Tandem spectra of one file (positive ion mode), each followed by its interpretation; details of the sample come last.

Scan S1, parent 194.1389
194.1390	999	C8H20NO4+ precursor
135.0443	440
132.1022	564	C6H14NO2+ loss of C2H6O2
107.0494	126
88.0759	412	C4H10NO+ loss of C4H10O3
70.0654	564	C4H8N+ loss of C4H12O4
58.0657	117	C3H8N+ loss of C5H12O4
Interpretation: C8H20NO4+; most likely C8H19NO4 as [M+H]+. No structure assigned. Estimated probability 0.99. Eluted at 91 s.
Structure candidates for C8H19NO4 [M+H]+, most likely first: 16% 2-[2-(2-hydroxyethoxy)ethyl-(2-hydroxyethyl)amino]ethanol, OCCOCCN(CCO)CCO; 8% 2-[2-[2-(2-hydroxyethoxy)ethylamino]ethoxy]ethanol, OCCOCCNCCOCCO; 76% other

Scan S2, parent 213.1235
213.1237	999	C10H17N2O3+ precursor
195.1131	116	C10H15N2O2+ loss of H2O
177.1024	73	C10H13N2O+ loss of 2 H2O
169.0609	9	C7H9N2O3+ loss of C3H8
165.1028	41	C9H13N2O+ loss of CH4O2
151.0864	15	C8H11N2O+ loss of C2H6O2
149.1075	70	C9H13N2+ loss of CH2O2 + H2O
140.0718	8	C7H10NO2+ loss of C3H7NO
136.0994	12
135.0919	202	C8H11N2+ loss of C2H6O3
122.0844	24	C7H10N2+•
121.0762	160	C7H9N2+ loss of C3H8O3
117.0740	8
116.0707	13	C5H10NO2+ loss of C5H7NO
113.0234	8	C5H5O3+ loss of C5H12N2
98.0796	32
97.0762	58	C5H9N2+ loss of C5H8O3
84.0808	9	C5H10N+ loss of C5H7NO3
84.0447	9	C4H6NO+ loss of C6H11NO2
71.0686	24
70.0654	110	C4H8N+ loss of C6H9NO3
65.0060	10
61.0288	8	C2H5O2+ loss of C8H12N2O
Interpretation: C10H17N2O3+; most likely C10H16N2O3 as [M+H]+. No structure assigned. Estimated probability 0.90. Eluted at 92 s.
Structure candidates for C10H16N2O3 [M+H]+, most likely first: 12% OCCc1cnc(CCO)c(CCO)n1 (in silico); 6% 4-(5,6-dimethylpyrazin-2-yl)butane-1,2,3-triol, Cc1ncc(CC(O)C(O)CO)nc1C; 82% other

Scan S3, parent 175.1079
175.1091	152	C7H15N2O3+ precursor
129.1024	47	C6H13N2O+ loss of CH2O2
116.0708	46	C5H10NO2+ loss of C2H5NO
112.0759	999	C6H10NO+ loss of CH5NO2
84.0810	211	C5H10N+ loss of C2H5NO3
70.0654	462	C4H8N+ loss of C3H7NO3
Interpretation: Composition C7H15N2O3+; not identified further. Estimated probability 0.99. Eluted at 92 s.
Structure candidates for C7H14N2O3 [M+H]+, most likely first: 27% N-epsilon-Formyl-L-lysine, NC(CCCCNC=O)C(=O)O; 73% other

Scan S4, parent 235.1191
235.1193	999	C11H15N4O2+ precursor
207.1243	14	C10H15N4O+ loss of CO
162.1027	42	C9H12N3+ loss of C2H3NO2
110.0715	340	C5H8N3+ loss of C6H7NO2
83.0604	17	C4H7N2+ loss of C7H8N2O2
82.0527	89
70.0653	125	C4H8N+ loss of C7H7N3O2
Interpretation: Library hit: Cyclo(his-pro); C11H14N4O2; [M+H]+; O=C1NC(Cc2cnc[nH]2)C(=O)N2CCCC12. Eluted at 92 s.

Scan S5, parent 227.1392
227.1390	999	C11H19N2O3+ precursor
209.1289	25	C11H17N2O2+ loss of H2O
209.0917	17
209.0549	10
191.1181	55	C11H15N2O+ loss of 2 H2O
183.1129	15	C9H15N2O2+ loss of C2H4O
182.1373	57
181.0980	21	C9H13N2O2+ loss of C2H6O
179.1179	50	C10H15N2O+ loss of CH4O2
163.1232	40	C10H15N2+ loss of CH2O2 + H2O
149.1076	181	C9H13N2+ loss of C2H6O3
136.0997	40	C8H12N2+•
135.0919	130	C8H11N2+ loss of C3H8O3
116.0708	143	C5H10NO2+ loss of C6H9NO
98.0795	57
97.0761	91	C5H9N2+ loss of C6H10O3
85.0843	45
84.0811	87	C5H10N+ loss of C6H9NO3
84.0447	125	C4H6NO+ loss of C7H13NO2
70.0654	118	C4H8N+ loss of C7H11NO3
61.0287	10	C2H5O2+ loss of C9H14N2O
Interpretation: Composition C11H19N2O3+; not identified further. Estimated probability 0.98. Eluted at 93 s.
Structure candidates for C11H18N2O3 [M+H]+, most likely first: 13% Cc1nc(C)c(CC(O)C(O)CO)nc1C (in silico); 87% other

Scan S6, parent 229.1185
229.1186	999	C10H17N2O4+ precursor
211.1081	117	C10H15N2O3+ loss of H2O
181.0970	45	C9H13N2O2+ loss of CH4O2
165.1025	48	C9H13N2O+ loss of CH2O2 + H2O
163.0870	43	C9H11N2O+ loss of CH6O3
142.8736	27
110.0841	41
97.0766	43	C5H9N2+ loss of C5H8O4
70.0655	152	C4H8N+ loss of C6H9NO4
58.9805	21
Interpretation: Tentative composition C10H17N2O4+. Estimated probability 0.85. Eluted at 93 s.

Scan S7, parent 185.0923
185.0921	999	C8H13N2O3+ precursor
155.0815	396	C7H11N2O2+ loss of CH2O
141.0665	47	C6H9N2O2+ loss of C2H4O
137.0711	203	C7H9N2O+ loss of CH4O2
123.0919	213	C7H11N2+ loss of CH2O3
119.0293	36
117.9796	74
109.0767	70	C6H9N2+ loss of C2H4O3
97.0761	70	C5H9N2+ loss of C3H4O3
84.9600	151
70.0654	45	C4H8N+ loss of C4H5NO3
52.9613	28
Interpretation: Composition C8H13N2O3+; not identified further. Estimated probability 0.93. Eluted at 93 s.

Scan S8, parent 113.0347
113.0348	999	C4H5N2O2+ precursor
111.0235	50
99.0035	185
97.0078	76
96.0809	31
96.0082	266	C4H2NO2+ loss of NH3
95.0242	33	C4H3N2O+ loss of H2O
80.9928	17
71.9521	20
70.0653	33
70.0290	389	C3H4NO+ loss of HNCO
Interpretation: [M+H]+, C4H4N2O2, O=c1cc[nH]c(=O)[nH]1, Uracil [level 2]. Eluted at 103 s.

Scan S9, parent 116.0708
116.0707	202	C5H10NO2+ precursor
70.0654	999	C4H8N+ loss of CH2O2
56.9652	120
Interpretation: C5H10NO2+; most likely C5H9NO2 as [M+H]+. No structure assigned. Estimated probability 0.93. Eluted at 104 s.
Structure candidates for C5H9NO2 [M+H]+, most likely first: 38% Proline, O=C(O)C1CCCN1; 3% Allylglycine, C=CCC(N)C(=O)O; 59% other

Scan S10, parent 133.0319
133.0320	437	C5H9O2S+ precursor
105.0370	43	C4H9OS+ loss of CO
105.0007	66	C3H5O2S+ loss of C2H4
87.0265	999	C4H7S+ loss of CH2O2
85.0286	99	C4H5O2+ loss of CH4S
85.0109	79	C4H5S+ loss of CH4O2
75.0265	45	C3H7S+ loss of C2H2O2
61.0110	620	C2H5S+ loss of C3H4O2
58.9955	97	C2H3S+ loss of C3H6O2
57.0340	54	C3H5O+ loss of C2H4OS
53.0391	45	C4H5+ loss of CH4O2S
Interpretation: Composition C5H9O2S+; not identified further. Class: Lactones. Estimated probability 1.00. Eluted at 133 s.

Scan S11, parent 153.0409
153.0410	999	C5H5N4O2+ precursor
136.0317	46
136.0143	43
135.0035	226
133.0079	64
130.0167	64
128.0457	96
125.0191	116
110.0351	627	C4H4N3O+ loss of HNCO
107.0526	53
99.0035	61
63.0068	29
57.0533	61
56.0499	49
55.0296	46	C2H3N2+ loss of C3H2N2O2
Interpretation: C5H5N4O2+; most likely C5H4N4O2 as [M+H]+. No structure assigned. Estimated probability 0.98. Eluted at 135 s.
Structure candidates for C5H4N4O2 [M+H]+, most likely first: 6% Oxypurinol, O=c1nc2[nH][nH]cc-2c(=O)[nH]1; 4% 3-hydroxy-7H-purin-6-one, O=c1ncn(O)c2nc[nH]c12; 90% other

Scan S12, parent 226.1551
226.1553	999	C11H20N3O2+ precursor
209.1289	60	C11H17N2O2+ loss of NH3
181.1344	173	C10H17N2O+ loss of CH3NO
148.0369	59
97.0761	399	C5H9N2+ loss of C6H11NO2
84.0811	348	C5H10N+ loss of C6H10N2O2
Interpretation: C11H20N3O2+; most likely C11H19N3O2 as [M+H]+. No structure assigned. Estimated probability 0.87. Eluted at 140 s.

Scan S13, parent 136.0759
136.0760	462	C8H10NO+ precursor
122.0195	240
119.0493	343	C8H7O+ loss of NH3
113.0192	62
107.0492	65	C7H7O+ loss of CH3N
99.0034	65
97.0078	60
91.0545	999	C7H7+ loss of CH3NO
90.9479	59
55.9348	66
Interpretation: Composition C8H10NO+; not identified further. Possibly formed in the source. Estimated probability 0.97. Eluted at 159 s.

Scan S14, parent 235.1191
235.1193	999	C11H15N4O2+ precursor
217.1087	12	C11H13N4O+ loss of H2O
207.1243	14	C10H15N4O+ loss of CO
166.0615	27	C7H8N3O2+ loss of C4H7N
162.1027	37	C9H12N3+ loss of C2H3NO2
110.0715	296	C5H8N3+ loss of C6H7NO2
83.0606	24	C4H7N2+ loss of C7H8N2O2
82.0527	70
70.0654	134	C4H8N+ loss of C7H7N3O2
Interpretation: [M+H]+, C11H14N4O2, O=C1NC(Cc2cnc[nH]2)C(=O)N2CCCC12, Cyclo(his-pro) [level 2]. Eluted at 168 s.

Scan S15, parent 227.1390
227.1391	999	C11H19N2O3+ precursor
209.1280	52	C11H17N2O2+ loss of H2O
208.9449	19
203.9394	47
191.1183	55	C11H15N2O+ loss of 2 H2O
185.9281	14
179.1175	25	C10H15N2O+ loss of CH4O2
163.1233	55	C10H15N2+ loss of CH2O2 + H2O
149.1077	202	C9H13N2+ loss of C2H6O3
136.0996	32	C8H12N2+•
135.0920	187	C8H11N2+ loss of C3H8O3
116.0705	79	C5H10NO2+ loss of C6H9NO
95.9226	14
90.9766	51
84.0445	57	C4H6NO+ loss of C7H13NO2
76.0004	14
75.9819	13
70.0653	64	C4H8N+ loss of C7H11NO3
Interpretation: Composition C11H19N2O3+; not identified further. Estimated probability 0.98. Eluted at 182 s.
Structure candidates for C11H18N2O3 [M+H]+, most likely first: 13% Cc1nc(C)c(CC(O)C(O)CO)nc1C (in silico); 87% other

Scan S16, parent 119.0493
119.0494	387	C8H7O+ precursor
101.0252	50
91.0544	999	C7H7+ loss of CO
68.9524	457
Interpretation: Composition C8H7O+; not identified further. This ion alone may not settle the call. Estimated probability 0.97. Eluted at 189 s.

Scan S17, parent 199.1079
199.1081	999	C9H15N2O3+ precursor
155.0817	735	C7H11N2O2+ loss of C2H4O
137.1073	35	C8H13N2+ loss of CH2O3
137.0712	372	C7H9N2O+ loss of C2H6O2
111.0919	31	C6H11N2+ loss of C3H4O3
110.0837	30
109.0762	193	C6H9N2+ loss of C3H6O3
97.0762	33	C5H9N2+ loss of C4H6O3
70.0654	32	C4H8N+ loss of C5H7NO3
Interpretation: Composition C9H15N2O3+; not identified further. Estimated probability 0.98. Eluted at 253 s.
Structure candidates for C9H14N2O3 [M+H]+, most likely first: 13% CC(O)C(Cc1cncn1C)C(=O)O (in silico); 87% other

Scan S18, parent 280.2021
280.2025	999	C15H26N3O2+ precursor
235.1811	307	C14H23N2O+ loss of CH3NO
219.1859	41	C14H23N2+ loss of CH3NO2
177.1395	16	C11H17N2+ loss of C4H9NO2
151.1233	279	C9H15N2+ loss of C6H11NO2
84.0809	57	C5H10N+ loss of C10H16N2O2
Interpretation: Composition C15H26N3O2+; not identified further. Estimated probability 0.99. Eluted at 268 s.

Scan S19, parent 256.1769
256.1771	999	C11H22N5O2+ precursor
239.1505	36	C11H19N4O2+ loss of NH3
197.1290	176	C10H17N2O2+ loss of CH5N3
169.1339	195	C9H17N2O+ loss of C2H5N3O
156.1809	9
152.1069	76	C9H14NO+ loss of C2H8N4O
139.8480	10
127.0865	17	C6H11N2O+ loss of C5H11N3O
124.1123	53	C8H14N+ loss of C3H8N4O2
99.0918	14	C5H11N2+ loss of C6H11N3O2
98.0602	161	C5H8NO+ loss of C6H14N4O
93.1083	9
85.0398	15	C3H5N2O+ loss of C8H17N3O
72.0810	50	C4H10N+ loss of C7H12N4O2
71.0494	16	C4H7O+ loss of C7H15N5O
70.0653	13	C4H8N+ loss of C7H14N4O2
60.0561	9
Interpretation: C11H22N5O2+; most likely C11H21N5O2 as [M+H]+. No structure assigned. Estimated probability 0.99. Eluted at 276 s.
Structure candidates for C11H21N5O2 [M+H]+, most likely first: 20% CC(C)C1NC(=O)C(CCCNC(=N)N)NC1=O (in silico); 80% other

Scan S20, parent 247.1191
247.1193	999	C12H15N4O2+ precursor
191.1285	40
150.0668	54	C7H8N3O+ loss of C5H7NO
137.1164	36
124.0862	44	C6H10N3+ loss of C6H5NO2
122.0714	200	C6H8N3+ loss of C6H7NO2
96.0128	29
95.0606	128	C5H7N2+ loss of C7H8N2O2
78.9921	30
70.0653	75	C4H8N+ loss of C8H7N3O2
Interpretation: C12H15N4O2+; most likely C12H14N4O2 as [M+H]+. No structure assigned. Estimated probability 0.95. Eluted at 276 s.
Structure candidates for C12H14N4O2 [M+H]+, most likely first: 11% O=C1C2Cc3nc[nH]c3CN2C(=O)C2CCCN12 (in silico); 89% other

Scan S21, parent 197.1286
197.1287	999	C10H17N2O2+ precursor
179.1181	158	C10H15N2O+ loss of H2O
151.1234	26	C9H15N2+ loss of CH2O2
137.1076	340	C8H13N2+ loss of C2H4O2
123.0921	15	C7H11N2+ loss of C3H6O2
110.0841	170
109.0763	321	C6H9N2+ loss of C4H8O2
96.0808	51	C6H10N+ loss of C4H7NO2
Interpretation: Composition C10H17N2O2+; not identified further. Estimated probability 1.00. Eluted at 284 s.

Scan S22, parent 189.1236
189.1239	55	C8H17N2O3+ precursor
143.1182	662	C7H15N2O+ loss of CH2O2
132.1022	427	C6H14NO2+ loss of C2H3NO
86.0966	999	C5H12N+ loss of C3H5NO3
75.0555	101	C2H7N2O+ loss of C6H10O2
69.0701	91	C5H9+ loss of C3H8N2O3
Interpretation: C8H17N2O3+; most likely C8H16N2O3 as [M+H]+. No structure assigned. Estimated probability 0.98. Eluted at 299 s.
Structure candidates for C8H16N2O3 [M+H]+, most likely first: 16% Gly-Ile, CCC(C)C(NC(=O)CN)C(=O)O; 12% Gly-Leu, CC(C)CC(NC(=O)CN)C(=O)O; 72% other

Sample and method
Species: Camellia sinensis
MS platform: Thermo Q-Exactive Focus
Run details: material: dark tea leaves
Dataset: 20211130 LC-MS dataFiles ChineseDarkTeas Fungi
Tags: Chinese dark teas, fungi
